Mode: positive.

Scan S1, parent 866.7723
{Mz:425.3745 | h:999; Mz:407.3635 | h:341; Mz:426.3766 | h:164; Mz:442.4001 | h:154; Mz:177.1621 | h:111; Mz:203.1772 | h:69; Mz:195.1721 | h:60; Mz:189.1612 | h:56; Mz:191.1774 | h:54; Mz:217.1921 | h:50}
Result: Unknown. Retention time: 17.3 min.

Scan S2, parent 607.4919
{Mz:277.2133 | h:999 | assignment:C18H29O2+; Mz:589.4788 | h:984 | assignment:C37H65O5+ (loss of H2O); Mz:179.1418 | h:936 | assignment:C12H19O+; Mz:313.2703 | h:782 | assignment:C19H37O3+; Mz:351.2488 | h:617; Mz:135.1157 | h:194 | assignment:C10H15+; Mz:590.4830 | h:175; Mz:99.0795 | h:151 | assignment:C6H11O+; Mz:314.2741 | h:94; Mz:121.0984 | h:91}
Result: Best ion formula, uncertain: C37H67O6+. Retention time: 17.4 min.

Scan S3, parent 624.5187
{Mz:589.4763 | h:999 | assignment:C37H65O5+ (loss of H2O + NH3); Mz:313.2714 | h:752 | assignment:C19H37O3+; Mz:277.2127 | h:729; Mz:179.1419 | h:558 | assignment:C12H19O+; Mz:351.2490 | h:490 | assignment:C21H35O4+; Mz:590.4783 | h:249; Mz:135.1164 | h:111 | assignment:C10H15+; Mz:314.2740 | h:85; Mz:99.0794 | h:79 | assignment:C6H11O+; Mz:121.1005 | h:75}
Result: C37H70NO6+; most likely C37H66O6 as [M+NH4]+. No structure assigned. Retention time: 17.4 min.

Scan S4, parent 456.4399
{Mz:211.2037 | h:999 | assignment:C14H27O+; Mz:193.1928 | h:256 | assignment:C14H25+; Mz:212.2073 | h:111; Mz:123.1158 | h:94 | assignment:C9H15+; Mz:109.1005 | h:92 | assignment:C8H13+; Mz:229.2147 | h:86 | assignment:C14H29O2+; Mz:137.1303 | h:80; Mz:439.4107 | h:69 | assignment:C28H55O3+ (loss of NH3); Mz:113.0961 | h:66 | assignment:C7H13O+; Mz:127.1106 | h:63 | assignment:C8H15O+}
Result: C28H58NO3+; most likely C28H54O3 as [M+NH4]+. No structure assigned. Retention time: 17.6 min.

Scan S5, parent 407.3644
{Mz:407.3645 | h:999 | assignment:C30H47+ precursor; Mz:203.1773 | h:300 | assignment:C15H23+; Mz:217.1928 | h:172 | assignment:C16H25+ (loss of C14H22); Mz:177.1631 | h:161 | assignment:C13H21+; Mz:109.0991 | h:125; Mz:229.1960 | h:122; Mz:149.1319 | h:116; Mz:201.1644 | h:92; Mz:189.1607 | h:83; Mz:191.1779 | h:80}
Result: Composition C30H47+; not identified further. Possibly formed in the source. Retention time: 17.7 min.

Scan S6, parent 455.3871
{Mz:455.3855 | h:999 | assignment:C31H51O2+ precursor; Mz:191.1777 | h:755; Mz:211.2033 | h:384 | assignment:C14H27O+; Mz:265.2136 | h:251 | assignment:C17H29O2+ (loss of C14H22); Mz:157.1217 | h:217 | assignment:C9H17O2+; Mz:195.1357 | h:170 | assignment:C12H19O2+; Mz:109.0997 | h:153 | assignment:C8H13+; Mz:217.1946 | h:125 | assignment:C16H25+; Mz:95.0855 | h:122 | assignment:C7H11+; Mz:181.1207 | h:116 | assignment:C11H17O2+}
Result: Composition C31H51O2+; not identified further. Retention time: 17.8 min.

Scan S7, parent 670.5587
{Mz:535.4393 | h:999; Mz:341.3062 | h:974 | assignment:C24H39N+•; Mz:335.2594 | h:606 | assignment:C24H33N+•; Mz:495.4063 | h:581; Mz:261.2227 | h:482; Mz:536.4424 | h:230; Mz:619.5313 | h:229; Mz:351.2543 | h:214 | assignment:C24H33NO+•; Mz:601.5223 | h:185; Mz:277.2183 | h:161}
Result: Composition C39H76NO7+; not identified further. Retention time: 17.8 min.

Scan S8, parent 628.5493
{Mz:313.2754 | h:999 | assignment:C22H35N+•; Mz:337.2754 | h:633 | assignment:C24H35N+•; Mz:575.5063 | h:257; Mz:263.2391 | h:241; Mz:314.2791 | h:149; Mz:245.2277 | h:113; Mz:592.5043 | h:67; Mz:338.2782 | h:65; Mz:576.5122 | h:50; Mz:593.5022 | h:47}
Result: Composition C37H74NO6+; not identified further. Retention time: 17.8 min.

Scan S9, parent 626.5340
{Mz:591.4933 | h:999 | assignment:C37H67O5+ (loss of H2O + NH3); Mz:353.2654 | h:765 | assignment:C21H37O4+; Mz:313.2712 | h:661 | assignment:C19H37O3+; Mz:183.1361 | h:315 | assignment:C11H19O2+; Mz:592.4958 | h:228; Mz:251.2346 | h:197 | assignment:C17H31O+; Mz:279.2292 | h:153 | assignment:C18H31O2+; Mz:354.2699 | h:96; Mz:169.1573 | h:94 | assignment:C11H21O+; Mz:314.2737 | h:77}
Result: Best ion formula, uncertain: C37H72NO6+. Retention time: 17.9 min.

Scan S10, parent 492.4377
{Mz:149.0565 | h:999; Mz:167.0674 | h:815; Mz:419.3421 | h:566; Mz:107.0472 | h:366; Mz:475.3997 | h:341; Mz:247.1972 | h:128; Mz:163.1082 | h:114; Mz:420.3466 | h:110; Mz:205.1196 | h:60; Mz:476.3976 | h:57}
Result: Unassigned. Retention time: 18.0 min.

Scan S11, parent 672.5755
{Mz:341.3066 | h:999 | assignment:C24H39N+•; Mz:337.2751 | h:709 | assignment:C24H35N+•; Mz:495.4067 | h:592; Mz:603.5366 | h:388; Mz:263.2379 | h:235; Mz:342.3093 | h:146; Mz:496.4061 | h:121; Mz:338.2778 | h:101; Mz:604.5399 | h:98; Mz:245.2262 | h:95}
Result: Composition C39H78NO7+; not identified further. Retention time: 18.4 min.

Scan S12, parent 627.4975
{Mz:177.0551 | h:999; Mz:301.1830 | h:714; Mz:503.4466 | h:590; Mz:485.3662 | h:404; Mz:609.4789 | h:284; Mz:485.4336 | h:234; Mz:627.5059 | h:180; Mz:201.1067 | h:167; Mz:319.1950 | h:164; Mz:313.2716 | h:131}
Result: No confident match or formula. Retention time: 18.4 min.

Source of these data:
Sample origin: Euphorbia abdelkuri
MS platform: maXis
Method: LC-MS/MS reverse phase C18, ESI positive, qTOF maXis II
Material: whole plant, pooled specimens
Extract: ethyl acetate then acetonitrile
Setting: botanical garden greenhouse
Study: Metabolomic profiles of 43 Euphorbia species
